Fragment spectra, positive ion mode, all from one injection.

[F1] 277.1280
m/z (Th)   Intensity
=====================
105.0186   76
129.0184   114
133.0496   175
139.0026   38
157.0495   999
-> Putatively Triethyl citrate (C12H20O7, [M+H]+): CCOC(=O)CC(O)(CC(=O)OCC)C(=O)OCC. Retention 408 s.

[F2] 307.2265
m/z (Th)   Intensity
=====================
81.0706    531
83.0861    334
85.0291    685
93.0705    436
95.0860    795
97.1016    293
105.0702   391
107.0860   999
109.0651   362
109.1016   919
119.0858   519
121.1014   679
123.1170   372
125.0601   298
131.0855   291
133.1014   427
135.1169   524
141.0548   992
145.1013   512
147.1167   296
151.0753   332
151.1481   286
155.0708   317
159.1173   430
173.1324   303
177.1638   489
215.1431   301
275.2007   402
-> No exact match. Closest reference: 5-hydroxyculmorin, CC1(C)C(O)CCC2(C)C3C(O)CC2(C)C(O)C31 ([M+H-H2O]+ 237.1849), shifted by +70.0419 (+C4H6O). That gives C19H31O3+. The scaffold is a hypothesis. Retention 645 s.

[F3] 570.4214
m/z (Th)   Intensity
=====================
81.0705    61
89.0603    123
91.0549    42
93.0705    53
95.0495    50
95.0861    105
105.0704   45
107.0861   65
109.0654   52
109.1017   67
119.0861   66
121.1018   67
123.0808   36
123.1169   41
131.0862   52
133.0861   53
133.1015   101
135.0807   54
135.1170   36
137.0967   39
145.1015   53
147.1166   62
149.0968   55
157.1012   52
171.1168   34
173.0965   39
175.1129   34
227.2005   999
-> Likely formula C28H56O10 ([M+NH4]+, ion C28H60NO10+). Estimated probability 0.97. Retention 635 s.
Possible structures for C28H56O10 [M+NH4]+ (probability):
CCCCCCCCCCCC(=O)OCCOCCOCCOCCOCCOCCOCCOCCO (49%)
not listed (51%)

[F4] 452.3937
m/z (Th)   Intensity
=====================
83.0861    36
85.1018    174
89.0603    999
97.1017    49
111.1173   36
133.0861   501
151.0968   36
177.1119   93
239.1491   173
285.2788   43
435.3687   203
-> Likely formula C24H50O6 ([M+NH4]+, ion C24H54NO6+). Estimated probability 0.97. Retention 678 s.
Possible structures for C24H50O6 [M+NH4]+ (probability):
CCCCCCCCCCCCCCOCCOCCOCCOCCOCCO (54%)
not listed (46%)

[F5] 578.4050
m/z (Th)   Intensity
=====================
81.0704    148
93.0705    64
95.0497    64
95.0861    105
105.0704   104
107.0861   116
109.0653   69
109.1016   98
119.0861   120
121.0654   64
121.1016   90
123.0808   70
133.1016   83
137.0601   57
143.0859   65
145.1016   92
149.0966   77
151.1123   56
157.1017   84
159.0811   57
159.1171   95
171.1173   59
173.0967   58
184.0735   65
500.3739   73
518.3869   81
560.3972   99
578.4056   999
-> Precursor ion composition C33H56NO7+; no structure assigned. Retention 625 s.

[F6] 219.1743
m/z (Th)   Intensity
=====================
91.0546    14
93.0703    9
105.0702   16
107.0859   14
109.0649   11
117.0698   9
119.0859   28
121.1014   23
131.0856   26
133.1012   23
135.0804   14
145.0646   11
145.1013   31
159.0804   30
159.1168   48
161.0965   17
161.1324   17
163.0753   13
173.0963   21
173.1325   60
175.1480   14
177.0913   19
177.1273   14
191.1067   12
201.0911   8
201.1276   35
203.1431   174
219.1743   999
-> Ion formula C15H23O+; adduct and structure open. Estimated probability 1.00. Retention 583 s.

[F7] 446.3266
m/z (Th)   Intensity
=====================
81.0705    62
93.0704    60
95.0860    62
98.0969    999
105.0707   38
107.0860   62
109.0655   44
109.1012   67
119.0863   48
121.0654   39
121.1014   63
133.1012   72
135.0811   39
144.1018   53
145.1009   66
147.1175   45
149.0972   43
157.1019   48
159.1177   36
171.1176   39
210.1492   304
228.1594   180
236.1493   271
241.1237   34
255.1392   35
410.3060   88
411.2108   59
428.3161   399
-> Ion formula C27H44NO4+; adduct and structure open. Estimated probability 0.99. Retention 597 s.

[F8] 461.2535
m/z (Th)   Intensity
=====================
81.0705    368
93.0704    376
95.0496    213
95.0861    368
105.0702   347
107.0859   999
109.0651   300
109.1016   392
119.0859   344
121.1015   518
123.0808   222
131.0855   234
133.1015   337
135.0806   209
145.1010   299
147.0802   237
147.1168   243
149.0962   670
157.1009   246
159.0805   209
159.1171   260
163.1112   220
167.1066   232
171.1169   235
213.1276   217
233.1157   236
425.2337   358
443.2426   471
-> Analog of Bufarenogin (CC12CCC(O)CC1CCC1C2C(=O)C(O)C2(C)C(c3ccc(=O)oc3)CCC12O); mass difference +44.0262, +C2H4O. Formula C26H36O7, [M+H]+. The scaffold is a hypothesis. Retention 589 s.

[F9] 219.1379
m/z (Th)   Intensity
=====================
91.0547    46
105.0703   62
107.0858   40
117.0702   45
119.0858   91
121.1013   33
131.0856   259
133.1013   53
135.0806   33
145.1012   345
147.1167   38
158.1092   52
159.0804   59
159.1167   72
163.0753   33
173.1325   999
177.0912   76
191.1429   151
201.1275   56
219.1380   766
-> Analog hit: Dehydrocostus lactone | C=C1C(=O)OC2C1CCC(=C)C1CCC(=C)C12 | [M+H]+ | delta -12.0000 | -C. Formula C14H18O2, [M+H]+. The scaffold is a hypothesis. Retention 574 s.

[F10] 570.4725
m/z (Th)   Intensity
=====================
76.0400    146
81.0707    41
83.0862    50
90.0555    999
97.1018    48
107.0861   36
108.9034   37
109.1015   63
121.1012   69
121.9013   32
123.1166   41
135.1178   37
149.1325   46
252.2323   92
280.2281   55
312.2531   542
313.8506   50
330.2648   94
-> Ion formula C33H64NO6+; adduct and structure open. Estimated probability 0.96. Retention 779 s.

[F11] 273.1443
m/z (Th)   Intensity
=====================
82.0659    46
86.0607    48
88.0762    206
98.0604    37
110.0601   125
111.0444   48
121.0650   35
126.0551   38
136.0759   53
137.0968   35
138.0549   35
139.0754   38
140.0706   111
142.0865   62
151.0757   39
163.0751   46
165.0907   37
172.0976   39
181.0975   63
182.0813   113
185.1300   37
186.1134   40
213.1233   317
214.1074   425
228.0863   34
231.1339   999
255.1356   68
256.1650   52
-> Ion formula C12H21N2O5+; adduct and structure open. Estimated probability 0.99. Retention 93 s.

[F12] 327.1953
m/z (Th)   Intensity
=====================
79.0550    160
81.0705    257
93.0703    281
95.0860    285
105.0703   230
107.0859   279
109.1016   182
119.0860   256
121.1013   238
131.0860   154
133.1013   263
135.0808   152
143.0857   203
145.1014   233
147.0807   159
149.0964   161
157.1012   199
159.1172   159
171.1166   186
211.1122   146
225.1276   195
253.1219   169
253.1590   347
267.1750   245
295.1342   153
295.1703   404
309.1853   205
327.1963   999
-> Ion formula C21H27O3+; adduct and structure open. Estimated probability 0.98. Retention 624 s.

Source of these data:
Source given for the study: environmental samples
Acquired on: Q Exactive
Study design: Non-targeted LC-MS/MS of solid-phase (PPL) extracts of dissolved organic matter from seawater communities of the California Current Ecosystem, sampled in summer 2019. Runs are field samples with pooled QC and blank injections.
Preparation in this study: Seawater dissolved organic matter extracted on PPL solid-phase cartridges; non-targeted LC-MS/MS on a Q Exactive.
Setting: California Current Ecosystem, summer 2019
Extract: PPL solid-phase extraction
Material: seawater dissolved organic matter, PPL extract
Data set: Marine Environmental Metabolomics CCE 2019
